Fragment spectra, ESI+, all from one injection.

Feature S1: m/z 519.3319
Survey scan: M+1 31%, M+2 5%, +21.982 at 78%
[501.3222,100] "C30H45O6+ (H2O lost)"|[483.3119,94] "C30H43O5+ (2 H2O lost)"|[473.3210,21]|[465.3055,27]|[435.2881,33]|[263.1649,40] "C16H23O3+"|[221.1539,21] "C14H21O2+"|[215.1425,26] "C15H19O+"|[187.1491,29] "C14H19+"|[185.1330,22] "C14H17+"|[175.1476,21] "C13H19+"|[159.1173,22] "C12H15+"|[121.1011,21] "C9H13+"|[119.0857,23] "C9H11+"
-> The ion is C30H47O7+. tR 13.5 min. Energy setting: 30.

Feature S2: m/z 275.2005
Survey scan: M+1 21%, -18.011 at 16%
[275.2006,100] "C18H27O2+ precursor"|[257.1902,9] "C18H25O+ (H2O lost)"|[149.0963,6] "C10H13O+"|[147.1170,8] "C11H15+"|[145.1013,6] "C11H13+"|[133.1012,12] "C10H13+"|[131.0858,5] "C10H11+"|[121.1013,5] "C9H13+"|[119.0856,7] "C9H11+"|[105.0700,6] "C8H9+"|[93.0703,6] "C7H9+"|[91.0546,8] "C7H7+"|[81.0705,5] "C6H9+"|[67.0543,5] "C5H7+"
-> The ion is C18H27O2+. Likely class: Fatty Acyls. Possibly formed in the source. tR 13.4 min. Energy setting: 30.

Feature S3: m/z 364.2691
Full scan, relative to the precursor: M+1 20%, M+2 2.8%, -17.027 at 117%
[311.2218,71] "C18H31O4+ (2 H2O + NH3 lost)"|[293.2111,100] "C18H29O3+ (H9NO3 lost)"|[275.2007,42] "C18H27O2+ (H11NO4 lost)"|[265.2167,8] "C17H29O2+ (CH9NO4 lost)"|[257.1895,7]|[155.1069,4] "C9H15O2+"|[153.0909,4] "C9H13O2+"|[147.1169,4] "C11H15+"|[133.1014,5] "C10H13+"|[121.1010,6] "C9H13+"|[109.1012,6] "C8H13+"|[95.0858,5] "C7H11+"|[81.0704,7] "C6H9+"|[67.0542,4]
-> C18H38NO6+; most likely C18H34O6 as [M+NH4]+. No structure assigned. Likely class: Fatty Acyls. tR 13.4 min. Energy setting: 30.
Candidates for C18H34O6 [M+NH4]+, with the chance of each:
Phloionic acid, O=C(O)CCCCCCCC(O)C(O)CCCCCCCC(=O)O (30%)
not listed (70%)

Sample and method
Mass spectrometer: Thermo Q Exactive Orbitrap
This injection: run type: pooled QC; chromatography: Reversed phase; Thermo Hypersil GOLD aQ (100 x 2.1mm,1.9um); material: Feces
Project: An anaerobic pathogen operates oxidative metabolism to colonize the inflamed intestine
